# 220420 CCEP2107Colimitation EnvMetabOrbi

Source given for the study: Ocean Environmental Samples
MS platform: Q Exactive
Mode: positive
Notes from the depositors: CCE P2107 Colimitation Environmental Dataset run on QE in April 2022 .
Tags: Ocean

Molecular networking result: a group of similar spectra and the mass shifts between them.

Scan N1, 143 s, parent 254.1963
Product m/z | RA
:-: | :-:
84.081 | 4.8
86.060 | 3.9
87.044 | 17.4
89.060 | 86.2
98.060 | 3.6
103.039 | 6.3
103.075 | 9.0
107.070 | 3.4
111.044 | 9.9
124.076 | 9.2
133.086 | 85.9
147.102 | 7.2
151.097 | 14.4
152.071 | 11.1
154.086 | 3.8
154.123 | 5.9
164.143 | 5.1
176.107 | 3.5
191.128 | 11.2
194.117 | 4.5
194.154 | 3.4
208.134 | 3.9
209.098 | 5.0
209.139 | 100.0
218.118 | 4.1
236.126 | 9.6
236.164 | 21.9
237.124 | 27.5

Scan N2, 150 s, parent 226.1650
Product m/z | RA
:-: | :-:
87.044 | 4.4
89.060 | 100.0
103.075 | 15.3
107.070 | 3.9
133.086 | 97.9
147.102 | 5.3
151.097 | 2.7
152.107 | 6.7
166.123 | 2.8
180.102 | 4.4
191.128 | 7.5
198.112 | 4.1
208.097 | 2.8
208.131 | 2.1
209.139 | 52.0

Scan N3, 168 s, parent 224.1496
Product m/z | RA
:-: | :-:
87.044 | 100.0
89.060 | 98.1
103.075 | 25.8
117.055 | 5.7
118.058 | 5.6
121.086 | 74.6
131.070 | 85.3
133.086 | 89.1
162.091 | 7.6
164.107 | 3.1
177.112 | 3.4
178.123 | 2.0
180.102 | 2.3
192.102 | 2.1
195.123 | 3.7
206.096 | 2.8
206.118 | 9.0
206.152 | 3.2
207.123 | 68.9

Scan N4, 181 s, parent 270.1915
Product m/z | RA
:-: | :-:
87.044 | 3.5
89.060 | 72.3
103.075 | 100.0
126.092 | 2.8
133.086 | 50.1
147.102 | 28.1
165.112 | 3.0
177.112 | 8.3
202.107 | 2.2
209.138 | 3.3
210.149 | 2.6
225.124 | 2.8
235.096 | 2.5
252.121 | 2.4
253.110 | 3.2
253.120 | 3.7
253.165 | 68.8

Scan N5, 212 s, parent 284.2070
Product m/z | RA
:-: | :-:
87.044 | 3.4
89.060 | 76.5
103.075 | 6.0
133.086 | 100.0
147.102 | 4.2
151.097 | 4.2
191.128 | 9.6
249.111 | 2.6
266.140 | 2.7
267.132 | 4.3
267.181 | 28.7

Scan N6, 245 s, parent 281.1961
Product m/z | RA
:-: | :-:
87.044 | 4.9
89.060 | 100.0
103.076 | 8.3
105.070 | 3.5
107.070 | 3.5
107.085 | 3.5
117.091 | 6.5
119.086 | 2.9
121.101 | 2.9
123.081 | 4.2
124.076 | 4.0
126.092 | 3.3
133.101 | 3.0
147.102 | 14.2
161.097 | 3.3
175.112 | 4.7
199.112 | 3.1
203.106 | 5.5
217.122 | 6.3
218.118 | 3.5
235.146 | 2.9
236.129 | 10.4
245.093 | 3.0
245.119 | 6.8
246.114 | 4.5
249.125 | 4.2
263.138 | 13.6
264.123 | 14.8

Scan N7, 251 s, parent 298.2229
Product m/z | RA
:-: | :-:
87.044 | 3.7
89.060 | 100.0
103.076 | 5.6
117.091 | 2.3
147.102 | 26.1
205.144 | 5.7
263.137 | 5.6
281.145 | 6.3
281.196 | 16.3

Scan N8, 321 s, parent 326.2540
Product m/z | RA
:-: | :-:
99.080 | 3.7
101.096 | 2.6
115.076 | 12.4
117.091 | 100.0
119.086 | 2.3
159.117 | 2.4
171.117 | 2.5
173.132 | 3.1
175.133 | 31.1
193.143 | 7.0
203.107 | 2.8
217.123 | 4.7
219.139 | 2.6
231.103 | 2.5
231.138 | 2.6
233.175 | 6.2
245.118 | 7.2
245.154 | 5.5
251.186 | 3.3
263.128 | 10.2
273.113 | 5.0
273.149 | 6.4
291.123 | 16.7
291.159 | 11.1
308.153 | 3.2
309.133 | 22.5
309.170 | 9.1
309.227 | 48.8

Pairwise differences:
N7 vs N4: delta m/z 28.031, +C2H4
N7 vs N5: delta m/z 14.016, +CH2
N7 vs N6: delta m/z 17.027, +H3N
N8 vs N7: delta m/z 28.031, +C2H4
N5 vs N2: delta m/z 58.042, +C3H6O
N5 vs N3: delta m/z 60.057, +C3H8O
N1 vs N2: delta m/z 28.031, +C2H4

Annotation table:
N4: 2,5,8,11,14-Pentaoxahexadecan-16-ol, COCCOCCOCCOCCOCCO; C11H24O6, [M+NH4]+. No standard was run. Likely class: Organooxygen compounds.
N7: Likely formula C13H28O6 ([M+NH4]+, ion C13H32NO6+). Likely class: Organooxygen compounds.
N5: Fragments: 267.181 C12H27O6+, 191.128 C9H19O4+, 151.097 C6H15O4+, 147.102 C7H15O3+, 103.075 C5H11O2+, 89.060 C4H9O2+. Likely formula C12H26O6 ([M+NH4]+, ion C12H30NO6+). Likely class: Organooxygen compounds. Estimated probability 0.95.
N6: Likely formula C13H28O6 ([M+H]+, ion C13H29O6+).
N8: Fragment formulas: 309.227 C15H33O6+, 117.091 C6H13O2+. Likely formula C15H32O6 ([M+NH4]+, ion C15H36NO6+). Likely class: Organooxygen compounds. Estimated probability 1.00.
N2: Likely formula C9H20O5 ([M+NH4]+, ion C9H24NO5+). Likely class: Organooxygen compounds.
N3: Fragments: 133.086 C6H13O3+, 89.060 C4H9O2+, 87.044 C4H7O2+. Ion formula C9H22NO5+; adduct and structure open. Estimated probability 0.99.
N1: Peaks explained: 209.139 C9H21O5+, 133.086 C6H13O3+, 89.060 C4H9O2+, 87.044 C4H7O2+. Likely formula C11H24O5 ([M+NH4]+, ion C11H28NO5+). Estimated probability 0.90.
